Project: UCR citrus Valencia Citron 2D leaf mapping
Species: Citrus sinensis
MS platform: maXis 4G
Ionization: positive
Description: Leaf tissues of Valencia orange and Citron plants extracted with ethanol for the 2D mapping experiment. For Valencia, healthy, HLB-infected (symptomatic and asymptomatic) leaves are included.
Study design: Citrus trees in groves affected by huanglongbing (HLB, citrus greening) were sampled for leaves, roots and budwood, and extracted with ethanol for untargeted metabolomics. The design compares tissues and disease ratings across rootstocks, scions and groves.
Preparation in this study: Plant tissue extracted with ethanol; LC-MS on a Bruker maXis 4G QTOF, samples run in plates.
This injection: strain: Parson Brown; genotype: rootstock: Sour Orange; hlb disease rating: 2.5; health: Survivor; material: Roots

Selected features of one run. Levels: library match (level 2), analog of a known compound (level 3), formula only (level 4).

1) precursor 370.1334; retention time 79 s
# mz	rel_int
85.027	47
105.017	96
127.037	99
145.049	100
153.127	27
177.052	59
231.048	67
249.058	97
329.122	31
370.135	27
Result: The ion is C13H24NO11+. Confidence 0.98.
Fragment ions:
- 370.135 C13H24NO11+ (precursor)
- 249.058 C9H13O8+
- 177.052 C10H9O3+
- 153.127 C10H17O+
- 145.049 C6H9O4+
- 127.037 C6H7O3+
- 105.017 C3H5O4+
- 85.027 C4H5O2+

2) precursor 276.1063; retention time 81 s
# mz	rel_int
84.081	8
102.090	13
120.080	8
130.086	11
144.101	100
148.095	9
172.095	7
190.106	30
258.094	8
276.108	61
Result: The ion is C11H18NO7+. Likely class: Carboxylic acids and derivatives. Confidence 1.00.
Fragment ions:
- 276.108 C11H18NO7+ (precursor)
- 258.094 C11H16NO6+ (loss of H2O)
- 190.106 C8H16NO4+ (loss of C3H2O3)
- 172.095 C8H14NO3+
- 148.095 C6H14NO3+
- 144.101 C7H14NO2+
- 130.086 C6H12NO2+
- 120.080 C8H10N+
- 102.090 C5H12NO+
- 84.081 C5H10N+

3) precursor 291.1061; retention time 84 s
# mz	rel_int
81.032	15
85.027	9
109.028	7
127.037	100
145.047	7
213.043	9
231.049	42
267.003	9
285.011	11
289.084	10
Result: The ion is C12H19O8+. Likely class: Organooxygen compounds. Confidence 1.00.
Structure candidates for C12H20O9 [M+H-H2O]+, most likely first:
- CC(C)OC1OC(COC(=O)CC(=O)O)C(O)C(O)C1O (in silico) 0.18
- something else 0.82
Fragment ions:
- 231.049 C9H11O7+ (loss of C3H8O)
- 145.047 C6H9O4+
- 127.037 C6H7O3+
- 109.028 C6H5O2+
- 85.027 C4H5O2+
- 81.032 C5H5O+

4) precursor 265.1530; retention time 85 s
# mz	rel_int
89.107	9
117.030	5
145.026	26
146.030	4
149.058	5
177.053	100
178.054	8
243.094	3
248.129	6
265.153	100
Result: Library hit: Feruloylputrescine; C14H20N2O3; [M+H]+; COc1cc(C=CC(=O)NCCCCN)ccc1O. A positional isomer or stereoisomer could give the same spectrum. Class: Phenylpropanoids and polyketides / Cinnamic acids and derivatives.
Fragment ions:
- 265.153 C14H21N2O3+ (precursor)
- 177.053 C10H9O3+ feruloyl acylium
- 149.058 C9H9O2+ from *C=Cc1ccc(O)c(OC)c1
- 145.026 C9H5O2+
- 89.107 C4H13N2+ from *NCCCCN

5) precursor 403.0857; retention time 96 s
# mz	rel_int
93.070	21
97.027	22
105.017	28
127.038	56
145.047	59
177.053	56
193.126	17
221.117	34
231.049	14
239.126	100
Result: C16H19O12+; most likely C16H18O12 as [M+H]+. No structure assigned. Confidence 0.91.
Fragment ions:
- 231.049 C9H11O7+
- 177.053 C10H9O3+
- 127.038 C6H7O3+
- 105.017 C3H5O4+
- 97.027 C5H5O2+
- 93.070 C7H9+

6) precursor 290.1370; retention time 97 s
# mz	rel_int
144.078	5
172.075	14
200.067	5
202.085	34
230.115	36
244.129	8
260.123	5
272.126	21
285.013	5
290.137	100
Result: C16H20NO4+; most likely C16H19NO4 as [M+H]+. No structure assigned. Likely class: Quinolines and derivatives. Confidence 0.97.
Fragment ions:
- 290.137 C16H20NO4+ (precursor)
- 272.126 C16H18NO3+ (loss of H2O)
- 244.129 C15H18NO2+ (loss of CH2O2)
- 230.115 C14H16NO2+ (loss of C2H4O2)
- 202.085 C12H12NO2+ (loss of C4H8O2)
- 172.075 C11H10NO+

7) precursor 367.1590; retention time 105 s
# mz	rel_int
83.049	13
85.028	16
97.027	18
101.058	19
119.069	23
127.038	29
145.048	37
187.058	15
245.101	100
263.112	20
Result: C15H27O10+; most likely C15H26O10 as [M+H]+. No structure assigned. Likely class: Saccharolipids. Confidence 0.94.
Fragment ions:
- 263.112 C11H19O7+
- 245.101 C11H17O6+
- 187.058 C8H11O5+
- 145.048 C6H9O4+
- 127.038 C6H7O3+
- 119.069 C5H11O3+
- 101.058 C5H9O2+
- 97.027 C5H5O2+
- 85.028 C4H5O2+
- 83.049 C5H7O+

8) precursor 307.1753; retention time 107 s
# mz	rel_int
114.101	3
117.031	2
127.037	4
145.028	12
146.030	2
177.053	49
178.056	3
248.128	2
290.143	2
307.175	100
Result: Level 3: C15H22N4O3 | [M+H]+ | Feruloyl agmatine or isomer | COc1cc(C=CC(=O)NCCCCN=C(N)N)ccc1O. Belongs to Cinnamic acids and derivatives.
Fragment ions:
- 307.175 C15H23N4O3+ (precursor)
- 248.128 C14H18NO3+ (loss of CH5N3)
- 177.053 C10H9O3+
- 145.028 C9H5O2+
- 114.101 C5H12N3+

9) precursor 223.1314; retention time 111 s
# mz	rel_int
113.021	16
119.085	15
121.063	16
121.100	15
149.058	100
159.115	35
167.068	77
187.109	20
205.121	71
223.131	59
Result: The ion is C13H19O3+. Confidence 1.00.
Fragment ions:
- 223.131 C13H19O3+ (precursor)
- 205.121 C13H17O2+ (loss of H2O)
- 187.109 C13H15O+ (loss of 2 H2O)
- 167.068 C9H11O3+ (loss of C4H8)
- 159.115 C12H15+ (loss of CH2O2 + H2O)
- 149.058 C9H9O2+ (loss of C4H10O)
- 121.100 C9H13+
- 121.063 C8H9O+
- 119.085 C9H11+
- 113.021 C5H5O3+

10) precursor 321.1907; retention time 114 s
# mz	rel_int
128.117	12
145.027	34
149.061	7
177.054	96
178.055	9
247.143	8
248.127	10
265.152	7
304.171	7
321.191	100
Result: C16H25N4O3+; most likely C16H24N4O3 as [M+H]+. No structure assigned. Likely class: Cinnamic acids and derivatives. Confidence 0.95.
Structure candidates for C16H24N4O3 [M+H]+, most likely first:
- CN=C(N)NCCCCNC(=O)C=Cc1ccc(O)c(OC)c1 (in silico) 0.20
- something else 0.80
Fragment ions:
- 321.191 C16H25N4O3+ (precursor)
- 265.152 C14H21N2O3+ (loss of C2H4N2)
- 248.127 C14H18NO3+ (loss of C2H7N3)
- 247.143 C14H19N2O2+ (loss of C2H6N2O)
- 177.054 C10H9O3+
- 145.027 C9H5O2+
- 128.117 C6H14N3+

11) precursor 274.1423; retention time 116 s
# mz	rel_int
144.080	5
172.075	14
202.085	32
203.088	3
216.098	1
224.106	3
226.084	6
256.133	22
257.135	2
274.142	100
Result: C16H20NO3+; most likely C16H19NO3 as [M+H]+. No structure assigned. Likely class: Quinolines and derivatives. Confidence 0.93.
Structure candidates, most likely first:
- COc1c(CC2OC2(C)C)c(=O)n(C)c2ccccc12 as [M+H]+ 0.14
- Edulinine, COc1c(CC(O)C(C)(C)O)c(=O)n(C)c2ccccc12 as [M+H-H2O]+ 0.11
- Orijanone, COc1c(CC(=O)C(C)C)c(=O)n(C)c2ccccc12 as [M+H]+ 0.11
- COc1c2c(nc3c(C)cccc13)OC(C(C)(C)O)C2 as [M+H]+ (in silico) 0.06
- something else 0.58
Fragment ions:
- 274.142 C16H20NO3+ (precursor)
- 256.133 C16H18NO2+ (loss of H2O)
- 226.084 C14H12NO2+ (loss of C2H8O)
- 224.106 C15H14NO+ (loss of CH6O2)
- 202.085 C12H12NO2+ (loss of C4H8O)
- 172.075 C11H10NO+
- 144.080 C10H10N+

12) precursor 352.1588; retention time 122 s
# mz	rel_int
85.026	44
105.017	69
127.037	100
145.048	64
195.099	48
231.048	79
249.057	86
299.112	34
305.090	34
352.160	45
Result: The ion is C14H26NO9+. Confidence 0.99.
Fragment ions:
- 352.160 C14H26NO9+ (precursor)
- 299.112 C14H19O7+ (loss of 2 H2O + NH3)
- 249.057 C9H13O8+
- 195.099 C11H15O3+
- 145.048 C6H9O4+
- 127.037 C6H7O3+
- 105.017 C3H5O4+
- 85.026 C4H5O2+

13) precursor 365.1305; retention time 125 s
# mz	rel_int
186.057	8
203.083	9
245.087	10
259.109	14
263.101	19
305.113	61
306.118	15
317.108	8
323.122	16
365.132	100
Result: No confident match or formula.

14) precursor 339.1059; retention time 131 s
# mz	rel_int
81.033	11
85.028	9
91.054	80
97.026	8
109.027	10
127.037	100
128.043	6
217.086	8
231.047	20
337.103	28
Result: The ion is C16H19O8+. Confidence 0.95.
Structure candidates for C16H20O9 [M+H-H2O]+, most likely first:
- O=C(O)CC(=O)OCC1OC(OCc2ccccc2)C(O)C(O)C1O 0.30
- something else 0.70
Fragment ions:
- 231.047 C9H11O7+
- 217.086 C13H13O3+
- 127.037 C6H7O3+
- 109.027 C6H5O2+
- 91.054 C7H7+
- 85.028 C4H5O2+
- 81.033 C5H5O+

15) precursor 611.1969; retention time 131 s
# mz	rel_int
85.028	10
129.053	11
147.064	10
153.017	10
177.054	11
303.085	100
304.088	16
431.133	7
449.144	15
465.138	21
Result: C28H34O15, seen as [M+H]+. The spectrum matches Hesperidin, COc1ccc(C2CC(=O)c3c(O)cc(OC4OC(COC5OC(C)C(O)C(O)C5O)C(O)C(O)C4O)cc3O2)cc1O (MSI level 2). Ambiguous: 7-[(2-O-alpha-L-Rhamnopyranosyl-beta-D-glucopyranosyl)oxy]-4',5-dihydroxy-3'-methoxyflavanone (COc1cc(C2CC(=O)c3c(O)cc(OC4OC(CO)C(O)C(O)C4OC4OC(C)C(O)C(O)C4O)cc3O2)ccc1O) fits too. Class: Phenylpropanoids and polyketides > Flavonoids.
Fragment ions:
- 465.138 C22H25O11+
- 431.133 C22H23O9+
- 303.085 C16H15O6+
- 177.054 C10H9O3+
- 153.017 C7H5O4+
- 147.064 C6H11O4+
- 129.053 C6H9O3+
- 85.028 C4H5O2+

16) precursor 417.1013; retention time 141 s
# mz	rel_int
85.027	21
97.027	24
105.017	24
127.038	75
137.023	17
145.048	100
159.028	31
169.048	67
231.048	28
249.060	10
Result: C17H21O12+; most likely C17H20O12 as [M+H]+. No structure assigned. Confidence 0.99.
Fragment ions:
- 249.060 C9H13O8+
- 231.048 C9H11O7+
- 169.048 C8H9O4+
- 159.028 C6H7O5+
- 145.048 C6H9O4+
- 137.023 C7H5O3+
- 127.038 C6H7O3+
- 105.017 C3H5O4+
- 97.027 C5H5O2+
- 85.027 C4H5O2+

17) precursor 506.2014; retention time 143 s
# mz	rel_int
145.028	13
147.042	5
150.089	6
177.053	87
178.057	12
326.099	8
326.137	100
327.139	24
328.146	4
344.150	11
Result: C25H32NO10+; most likely C25H31NO10 as [M+H]+. No structure assigned. Likely class: Fatty Acyls. Confidence 0.97.
Fragment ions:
- 326.137 C19H20NO4+
- 326.099 C18H16NO5+
- 177.053 C10H9O3+
- 150.089 C9H12NO+
- 147.042 C9H7O2+
- 145.028 C9H5O2+

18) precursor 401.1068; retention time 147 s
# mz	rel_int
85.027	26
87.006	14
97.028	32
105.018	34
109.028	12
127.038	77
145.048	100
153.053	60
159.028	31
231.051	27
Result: C17H21O11+; most likely C17H20O11 as [M+H]+. No structure assigned. Likely class: Organooxygen compounds. Confidence 1.00.
Structure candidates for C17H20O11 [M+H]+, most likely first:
- COC(=O)c1ccccc1OC1OC(COC(=O)CC(=O)O)C(O)C(O)C1O (in silico) 0.18
- something else 0.82
Fragment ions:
- 159.028 C6H7O5+
- 153.053 C8H9O3+
- 145.048 C6H9O4+
- 127.038 C6H7O3+
- 109.028 C6H5O2+
- 105.018 C3H5O4+
- 97.028 C5H5O2+
- 87.006 C3H3O3+
- 85.027 C4H5O2+

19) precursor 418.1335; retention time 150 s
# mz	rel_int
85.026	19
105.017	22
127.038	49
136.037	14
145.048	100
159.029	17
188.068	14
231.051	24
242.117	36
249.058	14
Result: The ion is C17H24NO11+. Confidence 0.94.
Fragment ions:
- 249.058 C9H13O8+
- 242.117 C15H16NO2+
- 188.068 C11H10NO2+
- 145.048 C6H9O4+
- 127.038 C6H7O3+
- 105.017 C3H5O4+
- 85.026 C4H5O2+

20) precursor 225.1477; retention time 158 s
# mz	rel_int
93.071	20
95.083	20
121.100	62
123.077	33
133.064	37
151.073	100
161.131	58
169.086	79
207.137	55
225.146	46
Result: The ion is C13H21O3+. Confidence 1.00.
Fragment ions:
- 225.146 C13H21O3+ (precursor)
- 207.137 C13H19O2+ (loss of H2O)
- 169.086 C9H13O3+ (loss of C4H8)
- 161.131 C12H17+ (loss of CH2O2 + H2O)
- 151.073 C9H11O2+ (loss of C4H10O)
- 121.100 C9H13+
- 95.083 C7H11+

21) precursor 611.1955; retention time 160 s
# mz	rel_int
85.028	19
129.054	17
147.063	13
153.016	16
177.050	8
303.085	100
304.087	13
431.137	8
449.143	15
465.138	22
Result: Level 3: C28H34O15 | [M+H]+ | Hesperidin or isomer | COc1ccc(C2CC(=O)c3c(O)cc(OC4OC(COC5OC(C)C(O)C(O)C5O)C(O)C(O)C4O)cc3O2)cc1O Could also be 7-[(2-O-alpha-L-Rhamnopyranosyl-beta-D-glucopyranosyl)oxy]-4',5-dihydroxy-3'-methoxyflavanone (COc1cc(C2CC(=O)c3c(O)cc(OC4OC(CO)C(O)C(O)C4OC4OC(C)C(O)C(O)C4O)cc3O2)ccc1O). Compound class: Phenylpropanoids and polyketides > Flavonoids.
Fragment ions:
- 465.138 C22H25O11+
- 449.143 C22H25O10+
- 431.137 C15H27O14+
- 303.085 C16H15O6+
- 153.016 C7H5O4+
- 147.063 C6H11O4+
- 129.054 C6H9O3+
- 85.028 C4H5O2+

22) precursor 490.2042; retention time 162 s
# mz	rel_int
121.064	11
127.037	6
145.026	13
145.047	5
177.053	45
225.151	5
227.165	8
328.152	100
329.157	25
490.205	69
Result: C25H32NO9+; most likely C25H31NO9 as [M+H]+. No structure assigned. Confidence 0.95.
Fragment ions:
- 490.205 C25H32NO9+ (precursor)
- 328.152 C19H22NO4+
- 177.053 C10H9O3+
- 145.047 C6H9O4+
- 145.026 C9H5O2+
- 127.037 C6H7O3+
- 121.064 C8H9O+

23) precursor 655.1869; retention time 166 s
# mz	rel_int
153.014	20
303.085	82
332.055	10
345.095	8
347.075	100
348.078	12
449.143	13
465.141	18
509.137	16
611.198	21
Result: The ion is C29H35O17+. Confidence 1.00.
Fragment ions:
- 611.198 C28H35O15+ (loss of CO2)
- 509.137 C27H25O10+
- 347.075 C17H15O8+
- 345.095 C18H17O7+
- 303.085 C16H15O6+

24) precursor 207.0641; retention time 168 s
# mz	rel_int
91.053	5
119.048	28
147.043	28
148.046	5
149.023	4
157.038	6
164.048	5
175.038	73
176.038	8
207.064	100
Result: The ion is C11H11O4+. Likely class: Cinnamic acids and derivatives. May be an in-source fragment. Confidence 1.00.
Fragment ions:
- 207.064 C11H11O4+ (precursor)
- 175.038 C10H7O3+ (loss of CH4O)
- 149.023 C8H5O3+ (loss of C3H6O)
- 147.043 C9H7O2+ (loss of C2H4O2)
- 119.048 C8H7O+ (loss of C3H4O3)
- 91.053 C7H7+

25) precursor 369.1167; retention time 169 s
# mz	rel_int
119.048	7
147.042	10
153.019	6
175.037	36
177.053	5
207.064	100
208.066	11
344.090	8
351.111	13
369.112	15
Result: The ion is C17H21O9+. Likely class: Cinnamic acids and derivatives. Confidence 1.00.
Fragment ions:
- 369.112 C17H21O9+ (precursor)
- 207.064 C11H11O4+
- 177.053 C10H9O3+
- 175.037 C10H7O3+
- 147.042 C9H7O2+
- 119.048 C8H7O+

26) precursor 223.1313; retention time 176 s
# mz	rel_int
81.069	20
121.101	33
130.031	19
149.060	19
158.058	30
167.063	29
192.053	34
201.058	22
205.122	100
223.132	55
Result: The ion is C13H19O3+. Confidence 0.95.
Fragment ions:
- 223.132 C13H19O3+ (precursor)
- 205.122 C13H17O2+ (loss of H2O)
- 149.060 C9H9O2+ (loss of C4H10O)
- 121.101 C9H13+
- 81.069 C6H9+

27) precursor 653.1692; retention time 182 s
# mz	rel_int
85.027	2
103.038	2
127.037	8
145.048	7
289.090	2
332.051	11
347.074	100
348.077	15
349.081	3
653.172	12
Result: The ion is C29H33O17+. Confidence 1.00.
Fragment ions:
- 653.172 C29H33O17+ (precursor)
- 347.074 C17H15O8+
- 145.048 C6H9O4+
- 127.037 C6H7O3+

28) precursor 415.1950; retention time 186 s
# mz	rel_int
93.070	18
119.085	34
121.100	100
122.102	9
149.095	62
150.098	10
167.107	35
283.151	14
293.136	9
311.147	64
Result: The ion is C20H31O9+. Confidence 0.99.
Fragment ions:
- 311.147 C16H23O6+
- 293.136 C16H21O5+
- 283.151 C15H23O5+
- 167.107 C10H15O2+
- 149.095 C10H13O+
- 121.100 C9H13+
- 119.085 C9H11+
- 93.070 C7H9+

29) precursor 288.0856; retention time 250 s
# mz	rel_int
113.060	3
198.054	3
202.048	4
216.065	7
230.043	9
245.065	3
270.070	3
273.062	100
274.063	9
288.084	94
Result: C15H14NO5+; most likely C15H13NO5 as [M+H]+. No structure assigned. Confidence 0.97.
Fragment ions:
- 288.084 C15H14NO5+ (precursor)
- 230.043 C12H8NO4+ (loss of C3H6O)
- 216.065 C12H10NO3+ (loss of C3H4O2)
- 202.048 C11H8NO3+ (loss of C4H6O2)

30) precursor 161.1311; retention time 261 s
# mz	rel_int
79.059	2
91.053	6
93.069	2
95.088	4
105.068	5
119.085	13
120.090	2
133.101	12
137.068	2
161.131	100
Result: The ion is C12H17+. May be an in-source fragment. Confidence 1.00.
Fragment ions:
- 161.131 C12H17+ (precursor)
- 133.101 C10H13+ (loss of C2H4)
- 119.085 C9H11+ (loss of C3H6)
- 105.068 C8H9+ (loss of C4H8)
- 93.069 C7H9+ (loss of C5H8)
- 91.053 C7H7+ (loss of C5H10)

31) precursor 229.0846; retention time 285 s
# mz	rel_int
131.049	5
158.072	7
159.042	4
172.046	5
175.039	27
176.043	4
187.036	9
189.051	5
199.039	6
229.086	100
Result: The ion is C14H13O3+. Confidence 0.98.
Fragment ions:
- 229.086 C14H13O3+ (precursor)
- 189.051 C11H9O3+ (loss of C3H4)
- 187.036 C11H7O3+ (loss of C3H6)
- 175.039 C10H7O3+ (loss of C4H6)
- 159.042 C10H7O2+ (loss of C4H6O)
- 131.049 C9H7O+ (loss of C5H6O2)

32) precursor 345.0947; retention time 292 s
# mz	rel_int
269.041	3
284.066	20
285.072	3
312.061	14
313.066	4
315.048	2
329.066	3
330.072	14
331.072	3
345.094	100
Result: The ion is C18H17O7+. Likely class: Flavonoids. Confidence 1.00.
Fragment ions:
- 345.094 C18H17O7+ (precursor)
- 329.066 C17H13O7+ (loss of CH4)
- 315.048 C16H11O7+ (loss of C2H6)
- 269.041 C15H9O5+ (loss of C3H8O2)

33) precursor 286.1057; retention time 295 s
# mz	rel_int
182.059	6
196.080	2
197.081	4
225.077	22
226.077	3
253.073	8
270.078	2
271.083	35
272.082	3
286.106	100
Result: C16H16NO4+; most likely C16H15NO4 as [M+H]+. No structure assigned. Confidence 0.96.
Structure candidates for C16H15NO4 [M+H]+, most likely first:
- Arborinine, COc1cc2c(c(O)c1OC)c(=O)c1ccccc1n2C 0.12
- 2-hydroxy-1,3-dimethoxy-10-methylacridin-9-one, COc1cc2c(c(OC)c1O)c(=O)c1ccccc1n2C 0.03
- something else 0.85
Fragment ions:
- 286.106 C16H16NO4+ (precursor)
- 197.081 C10H13O4+ (loss of C6H3N)
- 182.059 C12H8NO+

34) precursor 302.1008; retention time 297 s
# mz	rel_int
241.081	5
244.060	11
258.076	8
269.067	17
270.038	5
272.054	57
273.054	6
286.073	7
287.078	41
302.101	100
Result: C16H16NO5+; most likely C16H15NO5 as [M+H]+. No structure assigned. Likely class: Quinolines and derivatives. Confidence 0.96.
Structure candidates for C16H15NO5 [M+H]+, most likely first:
- Citrusinine I, COc1cc(O)c2c(=O)c3cccc(O)c3n(C)c2c1OC 0.30
- 1,5-dihydroxy-2,3-dimethoxy-10-methyl-9-acridone, COc1cc2c(c(O)c1OC)c(=O)c1cccc(O)c1n2C 0.06
- something else 0.64
Fragment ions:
- 302.101 C16H16NO5+ (precursor)
- 272.054 C14H10NO5+ (loss of C2H6)
- 258.076 C14H12NO4+ (loss of C2H4O)
- 244.060 C13H10NO4+ (loss of C3H6O)

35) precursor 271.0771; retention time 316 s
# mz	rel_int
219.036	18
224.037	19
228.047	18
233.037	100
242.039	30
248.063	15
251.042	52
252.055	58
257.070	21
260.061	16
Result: Not annotated.

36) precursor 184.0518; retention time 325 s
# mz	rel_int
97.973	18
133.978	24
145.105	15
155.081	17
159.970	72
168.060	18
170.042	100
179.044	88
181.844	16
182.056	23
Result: No annotation.

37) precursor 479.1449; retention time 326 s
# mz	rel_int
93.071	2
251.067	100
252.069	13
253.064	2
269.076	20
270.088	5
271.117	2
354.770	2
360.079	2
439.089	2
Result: The ion is C28H24NaO6+. Likely class: Coumarins and derivatives. Confidence 0.99.
Fragment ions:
- 269.076 C14H14NaO4+

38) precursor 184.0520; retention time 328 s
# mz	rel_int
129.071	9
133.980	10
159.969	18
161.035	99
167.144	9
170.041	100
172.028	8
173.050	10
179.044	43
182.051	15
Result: Unknown.
